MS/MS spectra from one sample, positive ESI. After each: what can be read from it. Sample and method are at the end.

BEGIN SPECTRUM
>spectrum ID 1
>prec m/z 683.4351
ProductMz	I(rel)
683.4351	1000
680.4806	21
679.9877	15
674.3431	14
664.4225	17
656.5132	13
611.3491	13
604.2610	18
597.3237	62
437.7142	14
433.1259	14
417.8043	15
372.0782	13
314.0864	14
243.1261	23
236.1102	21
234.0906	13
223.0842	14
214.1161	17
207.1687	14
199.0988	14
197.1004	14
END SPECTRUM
Unassigned. Observed at 483 s.

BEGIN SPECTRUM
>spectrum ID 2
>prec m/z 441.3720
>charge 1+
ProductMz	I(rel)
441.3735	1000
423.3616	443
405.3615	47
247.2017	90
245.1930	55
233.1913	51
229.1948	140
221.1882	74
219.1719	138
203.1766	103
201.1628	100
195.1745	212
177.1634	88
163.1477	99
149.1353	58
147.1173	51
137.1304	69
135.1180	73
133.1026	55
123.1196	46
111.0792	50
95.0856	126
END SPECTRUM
Ion formula C30H49O2+; adduct and structure open. Class: Prenol lipids. Observed at 484 s.
Ranked candidates for C30H48O2 [M+H]+: Soyaspongenol C, CC1(C)C=CC2(C)CCC3(C)C(=CCC4C5(C)CCC(O)C(C)(CO)C5CCC43C)C2C1 (0.14) | something else (0.86)
Peaks: 441.3735 C30H49O2+ (precursor) | 423.3616 C30H47O+ (H2O lost) | 233.1913 C16H25O+ | 229.1948 C17H25+ | 201.1628 C15H21+ | 195.1745 C13H23O+ | 177.1634 C13H21+ | 163.1477 C12H19+ | 147.1173 C11H15+ | 135.1180 C10H15+ | 133.1026 C10H13+ | 111.0792 C7H11O+ | 95.0856 C7H11+

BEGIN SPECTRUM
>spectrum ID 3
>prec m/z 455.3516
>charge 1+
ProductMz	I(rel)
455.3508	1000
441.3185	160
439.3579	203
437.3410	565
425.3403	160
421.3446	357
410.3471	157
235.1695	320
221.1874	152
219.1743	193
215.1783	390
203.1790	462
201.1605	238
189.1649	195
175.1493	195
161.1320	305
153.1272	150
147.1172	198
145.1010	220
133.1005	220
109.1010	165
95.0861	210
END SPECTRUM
Ion formula C30H47O3+; adduct and structure open. Class: Prenol lipids. Observed at 485 s.
Peaks: 455.3508 C30H47O3+ (precursor) | 437.3410 C30H45O2+ (H2O lost) | 425.3403 C29H45O2+ (CH2O lost) | 235.1695 C15H23O2+ | 219.1743 C15H23O+ | 215.1783 C16H23+ | 203.1790 C15H23+ | 189.1649 C14H21+ | 175.1493 C13H19+ | 161.1320 C12H17+ | 153.1272 C10H17O+ | 147.1172 C11H15+ | 145.1010 C11H13+ | 133.1005 C10H13+ | 109.1010 C8H13+ | 95.0861 C7H11+

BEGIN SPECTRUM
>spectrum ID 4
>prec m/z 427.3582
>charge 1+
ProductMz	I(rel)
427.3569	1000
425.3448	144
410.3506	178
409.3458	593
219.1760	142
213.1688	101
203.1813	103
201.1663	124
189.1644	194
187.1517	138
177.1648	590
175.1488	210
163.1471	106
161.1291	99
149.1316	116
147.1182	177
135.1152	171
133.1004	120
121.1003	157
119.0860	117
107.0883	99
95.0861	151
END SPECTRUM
Ion formula C29H47O2+; adduct and structure open. Observed at 485 s.
Peaks: 427.3569 C29H47O2+ (precursor) | 409.3458 C29H45O+ (H2O lost) | 219.1760 C15H23O+ | 203.1813 C15H23+ | 189.1644 C14H21+ | 177.1648 C13H21+ | 175.1488 C13H19+ | 163.1471 C12H19+ | 149.1316 C11H17+ | 147.1182 C11H15+ | 133.1004 C10H13+ | 121.1003 C9H13+ | 119.0860 C9H11+ | 95.0861 C7H11+

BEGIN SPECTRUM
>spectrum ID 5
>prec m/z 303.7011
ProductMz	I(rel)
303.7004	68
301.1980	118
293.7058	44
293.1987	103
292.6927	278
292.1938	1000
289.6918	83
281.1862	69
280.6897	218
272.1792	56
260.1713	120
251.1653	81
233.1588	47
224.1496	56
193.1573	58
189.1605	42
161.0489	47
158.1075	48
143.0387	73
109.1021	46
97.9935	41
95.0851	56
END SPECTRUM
No annotation. Observed at 486 s.

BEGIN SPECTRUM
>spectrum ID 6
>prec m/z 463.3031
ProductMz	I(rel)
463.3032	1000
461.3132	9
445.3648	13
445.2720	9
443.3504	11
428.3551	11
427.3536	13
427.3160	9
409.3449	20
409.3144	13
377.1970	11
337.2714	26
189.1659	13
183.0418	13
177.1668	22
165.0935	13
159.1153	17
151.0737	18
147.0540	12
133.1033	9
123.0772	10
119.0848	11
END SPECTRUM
Unknown. Observed at 487 s.

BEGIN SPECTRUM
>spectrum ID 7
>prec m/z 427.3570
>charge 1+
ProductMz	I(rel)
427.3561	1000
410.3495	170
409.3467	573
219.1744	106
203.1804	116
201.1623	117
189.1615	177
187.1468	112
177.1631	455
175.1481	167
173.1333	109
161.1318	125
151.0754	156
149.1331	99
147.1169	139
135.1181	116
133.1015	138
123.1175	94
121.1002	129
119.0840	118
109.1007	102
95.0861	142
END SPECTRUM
Ion formula C29H47O2+; adduct and structure open. Observed at 488 s.
Peaks: 427.3561 C29H47O2+ (precursor) | 409.3467 C29H45O+ (H2O lost) | 219.1744 C15H23O+ | 203.1804 C15H23+ | 201.1623 C15H21+ | 187.1468 C14H19+ | 177.1631 C13H21+ | 175.1481 C13H19+ | 173.1333 C13H17+ | 161.1318 C12H17+ | 151.0754 C9H11O2+ | 149.1331 C11H17+ | 147.1169 C11H15+ | 135.1181 C10H15+ | 133.1015 C10H13+ | 123.1175 C9H15+ | 121.1002 C9H13+ | 109.1007 C8H13+ | 95.0861 C7H11+

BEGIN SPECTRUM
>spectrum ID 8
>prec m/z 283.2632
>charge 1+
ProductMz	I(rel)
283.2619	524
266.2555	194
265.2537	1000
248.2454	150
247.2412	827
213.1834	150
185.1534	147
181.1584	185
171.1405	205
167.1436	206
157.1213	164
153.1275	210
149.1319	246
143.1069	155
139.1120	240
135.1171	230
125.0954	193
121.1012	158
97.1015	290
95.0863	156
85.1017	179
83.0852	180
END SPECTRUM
Ion formula C18H35O2+; adduct and structure open. Observed at 489 s.
Peaks: 283.2619 C18H35O2+ (precursor) | 265.2537 C18H33O+ (H2O lost) | 247.2412 C18H31+ (2 H2O lost) | 213.1834 C13H25O2+ (C5H10 lost) | 185.1534 C11H21O2+ (C7H14 lost) | 181.1584 C12H21O+ | 167.1436 C11H19O+ | 157.1213 C9H17O2+ | 153.1275 C10H17O+ | 149.1319 C11H17+ | 143.1069 C8H15O2+ | 139.1120 C9H15O+ | 135.1171 C10H15+ | 125.0954 C8H13O+ | 121.1012 C9H13+ | 97.1015 C7H13+ | 95.0863 C7H11+ | 85.1017 C6H13+ | 83.0852 C6H11+

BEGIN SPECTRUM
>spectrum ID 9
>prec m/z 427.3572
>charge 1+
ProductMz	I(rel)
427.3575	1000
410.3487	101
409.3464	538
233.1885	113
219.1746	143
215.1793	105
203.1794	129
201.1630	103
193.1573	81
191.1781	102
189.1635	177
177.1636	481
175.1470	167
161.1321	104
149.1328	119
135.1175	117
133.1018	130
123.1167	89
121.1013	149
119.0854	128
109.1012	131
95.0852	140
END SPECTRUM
Ion formula C29H47O2+; adduct and structure open. Observed at 489 s.
Peaks: 427.3575 C29H47O2+ (precursor) | 409.3464 C29H45O+ (H2O lost) | 233.1885 C16H25O+ | 219.1746 C15H23O+ | 215.1793 C16H23+ | 203.1794 C15H23+ | 201.1630 C15H21+ | 193.1573 C13H21O+ | 191.1781 C14H23+ | 189.1635 C14H21+ | 177.1636 C13H21+ | 175.1470 C13H19+ | 161.1321 C12H17+ | 149.1328 C11H17+ | 135.1175 C10H15+ | 133.1018 C10H13+ | 123.1167 C9H15+ | 121.1013 C9H13+ | 119.0854 C9H11+ | 109.1012 C8H13+ | 95.0852 C7H11+

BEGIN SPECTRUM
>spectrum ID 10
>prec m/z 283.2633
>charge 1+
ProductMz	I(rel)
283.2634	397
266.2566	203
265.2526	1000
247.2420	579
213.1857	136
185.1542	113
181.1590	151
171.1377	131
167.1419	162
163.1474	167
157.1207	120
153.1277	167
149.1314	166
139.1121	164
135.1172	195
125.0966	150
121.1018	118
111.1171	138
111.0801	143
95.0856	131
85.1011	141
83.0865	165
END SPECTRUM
Ion formula C18H35O2+; adduct and structure open. Observed at 490 s.
Peaks: 283.2634 C18H35O2+ (precursor) | 265.2526 C18H33O+ (H2O lost) | 247.2420 C18H31+ (2 H2O lost) | 213.1857 C13H25O2+ (C5H10 lost) | 185.1542 C11H21O2+ (C7H14 lost) | 181.1590 C12H21O+ | 171.1377 C10H19O2+ | 167.1419 C11H19O+ | 153.1277 C10H17O+ | 149.1314 C11H17+ | 139.1121 C9H15O+ | 135.1172 C10H15+ | 125.0966 C8H13O+ | 121.1018 C9H13+ | 111.1171 C8H15+ | 111.0801 C7H11O+ | 95.0856 C7H11+ | 85.1011 C6H13+ | 83.0865 C6H11+

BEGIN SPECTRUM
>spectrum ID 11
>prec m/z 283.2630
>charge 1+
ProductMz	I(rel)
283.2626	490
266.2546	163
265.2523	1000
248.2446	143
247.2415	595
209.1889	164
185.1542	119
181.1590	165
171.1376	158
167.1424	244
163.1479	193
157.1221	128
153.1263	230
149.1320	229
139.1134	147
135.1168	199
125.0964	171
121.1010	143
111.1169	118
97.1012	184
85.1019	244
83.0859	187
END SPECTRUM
Ion formula C18H35O2+; adduct and structure open. Observed at 491 s.
Peaks: 283.2626 C18H35O2+ (precursor) | 265.2523 C18H33O+ (H2O lost) | 247.2415 C18H31+ (2 H2O lost) | 209.1889 C14H25O+ (C4H10O lost) | 185.1542 C11H21O2+ (C7H14 lost) | 181.1590 C12H21O+ | 171.1376 C10H19O2+ | 167.1424 C11H19O+ | 157.1221 C9H17O2+ | 153.1263 C10H17O+ | 149.1320 C11H17+ | 135.1168 C10H15+ | 125.0964 C8H13O+ | 121.1010 C9H13+ | 111.1169 C8H15+ | 97.1012 C7H13+ | 85.1019 C6H13+ | 83.0859 C6H11+

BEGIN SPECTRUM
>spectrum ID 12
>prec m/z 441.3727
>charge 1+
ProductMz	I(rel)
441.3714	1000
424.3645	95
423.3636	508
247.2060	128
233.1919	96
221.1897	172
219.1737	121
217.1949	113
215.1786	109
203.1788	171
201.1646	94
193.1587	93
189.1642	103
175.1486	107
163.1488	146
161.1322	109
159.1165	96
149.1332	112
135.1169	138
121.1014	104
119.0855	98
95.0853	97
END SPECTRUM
Ion formula C30H49O2+; adduct and structure open. Class: Prenol lipids. Observed at 494 s.
Peaks: 441.3714 C30H49O2+ (precursor) | 423.3636 C30H47O+ (H2O lost) | 247.2060 C17H27O+ | 233.1919 C16H25O+ | 221.1897 C15H25O+ | 219.1737 C15H23O+ | 217.1949 C16H25+ | 215.1786 C16H23+ | 203.1788 C15H23+ | 201.1646 C15H21+ | 193.1587 C13H21O+ | 189.1642 C14H21+ | 175.1486 C13H19+ | 163.1488 C12H19+ | 161.1322 C12H17+ | 159.1165 C12H15+ | 149.1332 C11H17+ | 135.1169 C10H15+ | 121.1014 C9H13+ | 119.0855 C9H11+ | 95.0853 C7H11+

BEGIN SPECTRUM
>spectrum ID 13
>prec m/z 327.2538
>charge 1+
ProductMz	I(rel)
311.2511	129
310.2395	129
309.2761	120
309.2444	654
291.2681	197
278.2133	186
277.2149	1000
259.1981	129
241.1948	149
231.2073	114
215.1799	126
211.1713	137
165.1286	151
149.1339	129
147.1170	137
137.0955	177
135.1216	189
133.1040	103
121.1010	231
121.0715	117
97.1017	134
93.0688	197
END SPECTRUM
Ion formula C19H35O4+; adduct and structure open. Observed at 506 s.
Peaks: 309.2444 C19H33O3+ (H2O lost) | 277.2149 C18H29O2+ (CH6O2 lost) | 241.1948 C18H25+ (CH10O4 lost) | 215.1799 C16H23+ | 165.1286 C11H17O+ | 149.1339 C11H17+ | 147.1170 C11H15+ | 137.0955 C9H13O+ | 121.1010 C9H13+ | 97.1017 C7H13+ | 93.0688 C7H9+

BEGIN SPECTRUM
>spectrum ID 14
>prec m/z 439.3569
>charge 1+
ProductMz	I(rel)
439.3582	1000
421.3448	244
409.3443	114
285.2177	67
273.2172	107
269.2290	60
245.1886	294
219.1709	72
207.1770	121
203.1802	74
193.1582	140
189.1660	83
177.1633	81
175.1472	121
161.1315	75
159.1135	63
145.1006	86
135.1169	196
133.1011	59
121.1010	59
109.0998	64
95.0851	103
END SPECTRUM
Ion formula C30H47O2+; adduct and structure open. Observed at 512 s.
Peaks: 439.3582 C30H47O2+ (precursor) | 421.3448 C30H45O+ (H2O lost) | 409.3443 C29H45O+ (CH2O lost) | 245.1886 C17H25O+ | 203.1802 C15H23+ | 193.1582 C13H21O+ | 177.1633 C13H21+ | 175.1472 C13H19+ | 161.1315 C12H17+ | 145.1006 C11H13+ | 135.1169 C10H15+ | 133.1011 C10H13+ | 121.1010 C9H13+ | 95.0851 C7H11+

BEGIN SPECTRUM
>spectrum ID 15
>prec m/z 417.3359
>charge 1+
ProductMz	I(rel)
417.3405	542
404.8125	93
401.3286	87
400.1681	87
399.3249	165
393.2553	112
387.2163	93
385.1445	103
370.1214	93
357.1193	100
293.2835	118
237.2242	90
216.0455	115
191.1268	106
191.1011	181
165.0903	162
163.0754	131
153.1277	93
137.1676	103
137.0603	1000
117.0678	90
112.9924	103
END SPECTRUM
Ion formula C27H45O3+; adduct and structure open. Observed at 518 s.
Peaks: 417.3405 C27H45O3+ (precursor) | 399.3249 C27H43O2+ (H2O lost) | 293.2835 C20H37O+ | 165.0903 C10H13O2+ | 163.0754 C10H11O2+ | 153.1277 C10H17O+ | 137.0603 C8H9O2+

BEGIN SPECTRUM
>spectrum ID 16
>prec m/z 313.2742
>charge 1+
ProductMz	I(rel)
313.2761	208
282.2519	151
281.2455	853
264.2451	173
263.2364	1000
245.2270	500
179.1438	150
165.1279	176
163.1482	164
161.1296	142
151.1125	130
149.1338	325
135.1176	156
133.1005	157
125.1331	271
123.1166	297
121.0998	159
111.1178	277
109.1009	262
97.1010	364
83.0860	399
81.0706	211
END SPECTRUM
Ion formula C19H37O3+; adduct and structure open. Observed at 529 s.
Peaks: 313.2761 C19H37O3+ (precursor) | 281.2455 C18H33O2+ (CH4O lost) | 263.2364 C18H31O+ (CH6O2 lost) | 245.2270 C18H29+ (CH8O3 lost) | 165.1279 C11H17O+ | 163.1482 C12H19+ | 151.1125 C10H15O+ | 149.1338 C11H17+ | 135.1176 C10H15+ | 133.1005 C10H13+ | 125.1331 C9H17+ | 123.1166 C9H15+ | 111.1178 C8H15+ | 109.1009 C8H13+ | 97.1010 C7H13+ | 83.0860 C6H11+ | 81.0706 C6H9+

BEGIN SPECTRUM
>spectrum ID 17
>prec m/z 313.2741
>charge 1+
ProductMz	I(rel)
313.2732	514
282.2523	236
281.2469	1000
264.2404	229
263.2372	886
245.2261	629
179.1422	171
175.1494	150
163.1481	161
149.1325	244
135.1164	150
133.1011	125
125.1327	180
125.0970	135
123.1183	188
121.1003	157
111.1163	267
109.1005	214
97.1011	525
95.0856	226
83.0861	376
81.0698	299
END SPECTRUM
Ion formula C19H37O3+; adduct and structure open. Observed at 530 s.
Peaks: 313.2732 C19H37O3+ (precursor) | 281.2469 C18H33O2+ (CH4O lost) | 263.2372 C18H31O+ (CH6O2 lost) | 245.2261 C18H29+ (CH8O3 lost) | 163.1481 C12H19+ | 149.1325 C11H17+ | 135.1164 C10H15+ | 133.1011 C10H13+ | 125.1327 C9H17+ | 125.0970 C8H13O+ | 123.1183 C9H15+ | 121.1003 C9H13+ | 111.1163 C8H15+ | 109.1005 C8H13+ | 97.1011 C7H13+ | 95.0856 C7H11+ | 83.0861 C6H11+ | 81.0698 C6H9+

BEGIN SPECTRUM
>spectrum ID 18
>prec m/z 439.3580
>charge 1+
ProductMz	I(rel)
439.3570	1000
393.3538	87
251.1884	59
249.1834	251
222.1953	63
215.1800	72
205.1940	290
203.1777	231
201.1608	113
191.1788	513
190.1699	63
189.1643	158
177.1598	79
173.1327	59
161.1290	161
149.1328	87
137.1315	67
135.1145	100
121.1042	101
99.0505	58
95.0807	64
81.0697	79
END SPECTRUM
Ion formula C30H47O2+; adduct and structure open. Class: Prenol lipids. Observed at 547 s.
Peaks: 439.3570 C30H47O2+ (precursor) | 393.3538 C29H45+ (CH2O2 lost) | 249.1834 C16H25O2+ | 215.1800 C16H23+ | 205.1940 C15H25+ | 191.1788 C14H23+ | 189.1643 C14H21+ | 173.1327 C13H17+ | 149.1328 C11H17+ | 137.1315 C10H17+ | 81.0697 C6H9+

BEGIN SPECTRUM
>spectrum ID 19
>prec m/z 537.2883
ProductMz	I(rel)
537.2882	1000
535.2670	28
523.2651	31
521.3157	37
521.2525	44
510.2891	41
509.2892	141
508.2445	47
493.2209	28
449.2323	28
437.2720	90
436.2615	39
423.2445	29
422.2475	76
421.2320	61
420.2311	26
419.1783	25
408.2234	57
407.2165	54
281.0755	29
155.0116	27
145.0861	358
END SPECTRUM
Unassigned. Observed at 561 s.

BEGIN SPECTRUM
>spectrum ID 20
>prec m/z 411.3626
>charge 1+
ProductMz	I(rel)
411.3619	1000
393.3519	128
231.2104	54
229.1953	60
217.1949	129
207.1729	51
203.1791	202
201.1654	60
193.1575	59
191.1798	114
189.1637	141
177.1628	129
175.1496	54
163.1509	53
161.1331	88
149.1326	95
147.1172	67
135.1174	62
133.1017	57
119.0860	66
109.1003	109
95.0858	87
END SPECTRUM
Ion formula C29H47O+; adduct and structure open. Class: Prenol lipids. Observed at 566 s.
Peaks: 411.3619 C29H47O+ (precursor) | 393.3519 C29H45+ (H2O lost) | 231.2104 C17H27+ | 229.1953 C17H25+ | 217.1949 C16H25+ | 207.1729 C14H23O+ | 203.1791 C15H23+ | 201.1654 C15H21+ | 193.1575 C13H21O+ | 191.1798 C14H23+ | 189.1637 C14H21+ | 177.1628 C13H21+ | 175.1496 C13H19+ | 161.1331 C12H17+ | 149.1326 C11H17+ | 147.1172 C11H15+ | 135.1174 C10H15+ | 133.1017 C10H13+ | 119.0860 C9H11+ | 109.1003 C8H13+ | 95.0858 C7H11+

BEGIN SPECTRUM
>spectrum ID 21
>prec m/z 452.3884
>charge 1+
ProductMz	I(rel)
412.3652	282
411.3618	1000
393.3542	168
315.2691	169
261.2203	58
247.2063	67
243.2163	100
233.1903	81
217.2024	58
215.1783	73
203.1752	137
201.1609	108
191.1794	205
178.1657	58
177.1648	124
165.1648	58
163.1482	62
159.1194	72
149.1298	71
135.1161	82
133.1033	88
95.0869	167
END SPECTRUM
Ion formula C31H50NO+; adduct and structure open. Another ion of the same compound would help confirm this. Observed at 568 s.
Peaks: 411.3618 C29H47O+ (C2H3N lost) | 393.3542 C29H45+ (C2H5NO lost) | 315.2691 C22H35O+ | 261.2203 C18H29O+ | 247.2063 C17H27O+ | 233.1903 C16H25O+ | 215.1783 C16H23+ | 191.1794 C14H23+ | 177.1648 C13H21+ | 165.1648 C12H21+ | 163.1482 C12H19+ | 135.1161 C10H15+ | 95.0869 C7H11+

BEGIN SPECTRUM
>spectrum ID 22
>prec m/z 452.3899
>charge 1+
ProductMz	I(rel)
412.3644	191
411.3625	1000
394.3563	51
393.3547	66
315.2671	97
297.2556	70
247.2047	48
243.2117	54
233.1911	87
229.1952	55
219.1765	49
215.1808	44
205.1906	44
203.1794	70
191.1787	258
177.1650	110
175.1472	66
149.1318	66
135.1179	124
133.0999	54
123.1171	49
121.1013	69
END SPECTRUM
Ion formula C31H50NO+; adduct and structure open. Another ion of the same compound would help confirm this. Observed at 569 s.
Peaks: 411.3625 C29H47O+ (C2H3N lost) | 393.3547 C29H45+ (C2H5NO lost) | 315.2671 C22H35O+ | 297.2556 C22H33+ | 247.2047 C17H27O+ | 243.2117 C18H27+ | 233.1911 C16H25O+ | 229.1952 C17H25+ | 215.1808 C16H23+ | 203.1794 C15H23+ | 191.1787 C14H23+ | 177.1650 C13H21+ | 175.1472 C13H19+ | 149.1318 C11H17+ | 135.1179 C10H15+ | 123.1171 C9H15+ | 121.1013 C9H13+

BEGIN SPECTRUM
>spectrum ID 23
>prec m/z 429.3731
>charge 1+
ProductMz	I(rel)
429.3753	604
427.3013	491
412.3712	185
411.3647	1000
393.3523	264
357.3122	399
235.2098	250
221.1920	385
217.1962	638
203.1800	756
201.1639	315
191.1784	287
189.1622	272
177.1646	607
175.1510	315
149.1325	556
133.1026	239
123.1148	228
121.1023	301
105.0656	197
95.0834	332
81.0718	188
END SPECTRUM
Ion formula C29H49O2+; adduct and structure open. Observed at 571 s.
Peaks: 429.3753 C29H49O2+ (precursor) | 411.3647 C29H47O+ (H2O lost) | 393.3523 C29H45+ (2 H2O lost) | 221.1920 C15H25O+ | 217.1962 C16H25+ | 203.1800 C15H23+ | 201.1639 C15H21+ | 191.1784 C14H23+ | 177.1646 C13H21+ | 149.1325 C11H17+ | 133.1026 C10H13+ | 121.1023 C9H13+

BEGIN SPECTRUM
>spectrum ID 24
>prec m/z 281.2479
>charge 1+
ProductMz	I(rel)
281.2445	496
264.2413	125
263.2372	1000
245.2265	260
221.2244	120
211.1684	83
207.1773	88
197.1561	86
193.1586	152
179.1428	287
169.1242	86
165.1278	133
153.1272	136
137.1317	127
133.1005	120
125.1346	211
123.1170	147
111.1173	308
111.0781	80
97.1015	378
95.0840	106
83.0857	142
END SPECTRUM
Ion formula C18H33O2+; adduct and structure open. Class: Fatty Acyls. Observed at 571 s.
Peaks: 281.2445 C18H33O2+ (precursor) | 263.2372 C18H31O+ (H2O lost) | 245.2265 C18H29+ (2 H2O lost) | 211.1684 C13H23O2+ (C5H10 lost) | 193.1586 C13H21O+ (C5H12O lost) | 179.1428 C12H19O+ | 165.1278 C11H17O+ | 153.1272 C10H17O+ | 137.1317 C10H17+ | 133.1005 C10H13+ | 123.1170 C9H15+ | 111.1173 C8H15+ | 97.1015 C7H13+ | 83.0857 C6H11+

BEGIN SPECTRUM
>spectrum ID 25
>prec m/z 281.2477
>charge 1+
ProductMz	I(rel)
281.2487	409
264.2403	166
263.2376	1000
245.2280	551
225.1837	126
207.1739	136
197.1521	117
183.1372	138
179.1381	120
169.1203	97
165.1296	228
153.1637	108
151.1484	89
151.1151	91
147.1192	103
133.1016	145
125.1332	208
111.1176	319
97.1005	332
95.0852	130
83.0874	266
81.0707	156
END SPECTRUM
Ion formula C18H33O2+; adduct and structure open. Class: Fatty Acyls. Observed at 573 s.
Peaks: 281.2487 C18H33O2+ (precursor) | 263.2376 C18H31O+ (H2O lost) | 245.2280 C18H29+ (2 H2O lost) | 225.1837 C14H25O2+ (C4H8 lost) | 207.1739 C14H23O+ (C4H10O lost) | 183.1372 C11H19O2+ (C7H14 lost) | 153.1637 C11H21+ | 151.1484 C11H19+ | 133.1016 C10H13+ | 125.1332 C9H17+ | 111.1176 C8H15+ | 97.1005 C7H13+ | 95.0852 C7H11+ | 81.0707 C6H9+

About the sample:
Species: Mus musculus
Acquired on: Bruker impact HD (Q-TOF)
Preparation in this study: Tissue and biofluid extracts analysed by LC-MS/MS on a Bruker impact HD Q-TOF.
Time: embryonic day 17.5
Treatment: poly(I:C) (maternal immune stimulation)
Study: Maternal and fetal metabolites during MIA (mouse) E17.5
Keywords: Microbiome, pregnancy, fetomaternal
